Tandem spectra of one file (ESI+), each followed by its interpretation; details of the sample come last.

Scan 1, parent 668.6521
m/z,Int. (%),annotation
95.0854,5,C7H11+
109.1012,4,C8H13+
254.2839,4,C17H36N+
266.2838,35,C18H36N+
284.2943,49,C18H38NO+
311.2943,7,C20H39O2+
312.2984,5,
384.3833,11,C24H50NO2+
426.4299,4,C27H56NO2+
440.4456,5,C28H58NO2+
468.4767,7,C30H62NO2+
632.6323,12,C42H82NO2+ (loss of 2 H2O)
650.6427,100,C42H84NO3+ (loss of H2O)
Result: C42H86NO4+; most likely C42H85NO4 as [M+H]+. No structure assigned. Class: Sphingolipids. RT = 65.8 min

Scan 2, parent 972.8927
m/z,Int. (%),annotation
93.0697,5,C7H9+
95.0855,35,C7H11+
97.1011,23,C7H13+
107.0857,5,C8H11+
109.1011,27,C8H13+
111.1169,11,C8H15+
121.1010,17,C9H13+
123.1168,15,C9H15+
135.1166,17,C10H15+
137.1324,9,C10H17+
149.1323,11,C11H17+
163.1478,5,C12H19+
247.2420,7,C18H31+
251.2369,5,C17H31O+
265.2525,20,C18H33O+
335.3299,9,C23H43O+
339.2896,5,C21H39O3+
349.3446,4,C24H45O+
363.3632,7,C25H47O+
395.3505,6,C25H47O3+
575.5021,22,C37H67O4+
589.5172,15,C38H69O4+
603.5338,44,C39H71O4+
617.5477,9,C40H73O4+
645.5817,10,C42H77O4+
647.5963,8,C42H79O4+
659.6010,4,C43H79O4+
671.5942,5,C44H79O4+
673.6120,100,C44H81O4+
675.6282,11,C44H83O4+
687.6268,22,C45H83O4+
699.6255,9,C46H83O4+
701.6434,20,C46H85O4+
Result: triacylglycerol; TG 59:3; C62H114O6; [M+NH4]+. RT = 73.1 min

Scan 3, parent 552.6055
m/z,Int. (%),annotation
282.3155,3,C19H40N+
296.3311,17,C20H42N+
300.3260,2,C19H42NO+
338.3780,4,C23H48N+
356.3887,48,C23H50NO+ (loss of C14H28)
534.5975,5,C37H76N+ (loss of H2O)
552.6075,100,precursor
Result: The ion is C37H78NO+. Class: Organonitrogen compounds. RT = 73.2 min

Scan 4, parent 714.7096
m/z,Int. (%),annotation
252.2683,13,C17H34N+
264.2683,100,C18H34N+
282.2789,20,C18H36NO+
Result: The ion is C48H92NO2+. RT = 68.6 min

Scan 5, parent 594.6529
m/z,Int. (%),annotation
272.2944,35,C17H38NO+
282.3153,19,C19H40N+
300.3256,100,C19H42NO+
310.3463,44,C21H44N+
338.3775,14,C23H48N+
340.3931,12,C23H50N+
352.3930,12,C24H50N+
356.3884,16,C23H50NO+
394.4398,7,C27H56N+
436.4869,10,C30H62N+ (loss of C10H22O)
506.5659,6,C35H72N+ (loss of C5H12O)
Result: The ion is C40H84NO+. Class: Organonitrogen compounds. RT = 73.6 min

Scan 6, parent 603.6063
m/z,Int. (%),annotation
93.0699,17,C7H9+
95.0856,100,C7H11+
97.1012,70,C7H13+
107.0855,19,C8H11+
109.1012,99,C8H13+
111.1168,46,C8H15+
113.0597,11,C6H9O2+
121.1011,47,C9H13+
123.1168,77,C9H15+
125.1324,16,C9H17+
135.1167,46,C10H15+
137.0958,11,C9H13O+
137.1323,66,C10H17+
139.1116,9,C9H15O+
141.0909,11,C8H13O2+
149.1322,29,C11H17+
151.1479,38,C11H19+
153.1271,8,C10H17O+
155.1064,15,C9H15O2+
163.1479,20,C12H19+
165.1271,14,C11H17O+
165.1637,25,C12H21+
177.1637,10,C13H21+
179.1427,10,C12H19O+
179.1789,17,C13H23+
183.1376,23,C11H19O2+
191.1790,8,C14H23+
207.1741,8,C14H23O+
225.1846,9,C14H25O2+
247.2414,19,C18H31+
252.2683,13,
265.2524,43,C18H33O+
266.2834,15,
280.2994,10,
573.6071,27,
585.5971,20,C41H77O+ (loss of H2O)
Result: The ion is best explained as C41H79O2+. RT = 65.9 min

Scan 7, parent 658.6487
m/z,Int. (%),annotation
264.2686,18,C18H34N+
280.2998,13,C19H38N+
292.2999,100,C20H38N+
310.3105,20,C20H40NO+
Result: The ion is C44H84NO2+. Class: Sphingolipids. RT = 65.8 min

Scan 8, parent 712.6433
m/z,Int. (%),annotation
95.0855,22,C7H11+
97.1012,5,C7H13+
109.1011,19,C8H13+
123.1167,8,C9H15+
183.1740,19,C12H23O+
211.2052,10,C14H27O+
239.2368,4,C16H31O+
264.2684,12,C18H34N+
439.3774,50,C27H51O4+
467.4090,84,C29H55O4+
495.4403,100,C31H59O4+
523.4710,9,C33H63O4+ (loss of C10H23NO2)
Result: Lipid: TG 40:0 (C43H82O6, [M+NH4]+). RT = 67.7 min

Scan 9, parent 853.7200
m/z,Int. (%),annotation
95.0857,2,C7H11+
97.1014,1,C7H13+
109.1012,1,C8H13+
111.1166,1,C8H15+
121.1012,1,C9H13+
123.1170,1,C9H15+
135.1168,1,C10H15+
237.2211,1,C16H29O+
239.2369,1,C16H31O+
265.2523,1,C18H33O+
549.4868,14,
571.4692,13,
575.5027,6,
577.5186,7,
597.4844,7,C37H66NaO4+
599.5009,6,
603.5355,3,
625.5157,3,C39H70NaO4+
853.7254,100,precursor
Result: Ion formula probably C53H98NaO6+. RT = 70.7 min

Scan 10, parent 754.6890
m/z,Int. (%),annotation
95.0856,38,C7H11+
97.1012,10,C7H13+
109.1012,26,C8H13+
111.1168,9,C8H15+
123.1168,16,C9H15+
137.1322,9,C10H17+
146.9818,7,
151.1479,6,C11H19+
197.1897,4,C13H25O+
211.2051,14,C14H27O+
225.2213,7,C15H29O+
239.2362,9,C16H31O+
365.3053,4,C23H41O3+
391.3201,9,C25H43O3+
467.4110,7,C29H55O4+
481.4243,67,C30H57O4+
495.4404,68,C31H59O4+
509.4556,100,C32H61O4+
523.4714,27,C33H63O4+
537.4868,27,C34H65O4+
551.5024,9,C35H67O4+
Result: triacylglycerol; TG 43:0; C46H88O6; [M+NH4]+. RT = 69.3 min

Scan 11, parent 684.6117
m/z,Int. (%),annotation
95.0856,28,C7H11+
97.1014,9,C7H13+
107.0854,5,C8H11+
109.1010,23,C8H13+
111.1167,8,C8H15+
121.1008,7,C9H13+
123.1164,14,C9H15+
137.1321,7,C10H17+
183.1740,10,C12H23O+
211.2025,5,
221.0854,6,
236.2373,14,C16H30N+
237.2392,5,
250.2519,5,C17H32N+
252.2677,8,C17H34N+
262.2527,55,C18H32N+
263.2557,24,
264.2684,100,C18H34N+
265.2715,54,
280.2630,10,C18H34NO+
282.2786,25,C18H36NO+
283.2817,8,
290.2839,13,C20H36N+
292.2994,12,C20H38N+
293.3040,8,
308.2951,5,C20H38NO+
341.0184,5,
355.0712,7,
356.0682,7,
359.0276,11,
360.0289,8,
439.3747,9,
440.3809,21,
467.4094,17,C29H55O4+
468.4117,41,
667.6580,12,
Result: The ion is C41H82NO6+. RT = 66.3 min

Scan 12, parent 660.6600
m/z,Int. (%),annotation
95.0855,8,C7H11+
97.1012,6,C7H13+
109.1011,6,C8H13+
121.1011,6,C9H13+
135.1167,5,C10H15+
252.2682,11,C17H34N+
253.2716,12,
264.2683,88,C18H34N+
265.2717,100,
266.2749,28,
280.2992,7,C19H38N+
281.3026,9,
282.2791,23,C18H36NO+
283.2820,25,
284.2850,7,
292.2996,48,C20H38N+
293.3028,66,
294.3062,22,
310.3102,12,C20H40NO+
311.3134,17,
312.3162,6,
641.6409,6,
642.6458,11,
660.6586,12,precursor
Result: [M+H-H2O]+ of Cer 44:1;O2, C44H87NO3 (rule-based lipid annotation). RT = 65.9 min

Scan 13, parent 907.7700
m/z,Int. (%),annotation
93.0695,6,C7H9+
95.0856,44,C7H11+
97.1013,25,C7H13+
107.0854,5,C8H11+
109.1011,28,C8H13+
111.1169,8,C8H15+
121.1012,22,C9H13+
123.1168,14,C9H15+
135.1167,24,C10H15+
137.1323,7,C10H17+
149.1326,8,C11H17+
151.1492,5,
161.1324,4,C12H17+
163.1474,4,C12H19+
219.2124,3,
247.2417,8,C18H31+
265.2527,17,C18H33O+
323.0920,2,
358.9801,2,
454.9498,2,
577.5178,14,
599.5020,5,
601.5153,10,
603.5345,51,
605.5500,10,
623.4995,6,C39H68NaO4+
625.5167,33,
627.5156,4,
629.5485,9,
651.5338,6,C41H72NaO4+
704.3149,3,
795.6689,5,
840.5695,3,
907.7716,100,precursor
Result: Ion formula probably C57H104NaO6+. RT = 71.7 min

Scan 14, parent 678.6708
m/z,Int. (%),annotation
266.2837,9,C18H36N+
284.2942,24,C18H38NO+
292.2995,11,C20H38N+
302.3049,14,C18H40NO2+
310.3100,30,C20H40NO+
328.3208,7,C20H42NO2+
368.3881,12,C24H50NO+
642.6536,10,C44H84NO+ (loss of 2 H2O)
660.6630,100,C44H86NO2+ (loss of H2O)
Result: C44H88NO3+; most likely C44H87NO3 as [M+H]+. No structure assigned. Class: Sphingolipids. RT = 66.9 min

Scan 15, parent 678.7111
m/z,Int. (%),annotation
321.3152,3,C22H41O+
323.3305,22,C22H43O+
336.3628,2,C23H46N+
340.3582,4,C22H46NO+
350.3790,1,C24H48N+
354.3726,31,C23H48NO+
356.3875,2,C23H50NO+
368.3884,4,C24H50NO+
660.7012,27,C45H90NO+ (loss of H2O)
678.7115,100,precursor
Result: The ion is C45H92NO2+. RT = 69.2 min

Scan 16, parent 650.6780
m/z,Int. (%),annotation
95.0855,2,C7H11+
97.1013,2,C7H13+
268.3000,3,C18H38N+
295.2995,14,C20H39O+
308.3313,3,C21H42N+
312.3263,3,C20H42NO+
322.3467,2,C22H44N+
323.3306,12,C22H43O+
326.3415,24,C21H44NO+
336.3628,2,C23H46N+
340.3573,11,C22H46NO+
354.3727,18,C23H48NO+
368.3885,5,C24H50NO+
382.4043,2,C25H52NO+
632.6705,46,C43H86NO+ (loss of H2O)
650.6803,100,precursor
Result: Ion formula probably C43H88NO2+. RT = 68.1 min

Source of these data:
Organism or sample type: Homo sapiens
Acquired on: LTQ Orbitrap Velos
Study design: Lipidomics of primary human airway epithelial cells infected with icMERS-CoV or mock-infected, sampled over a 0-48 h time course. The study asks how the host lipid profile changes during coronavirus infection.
Treatment: mock infection
Material: primary human airway epithelial cells
Method: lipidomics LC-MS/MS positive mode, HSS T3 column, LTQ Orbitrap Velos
Time: 48 h
Project: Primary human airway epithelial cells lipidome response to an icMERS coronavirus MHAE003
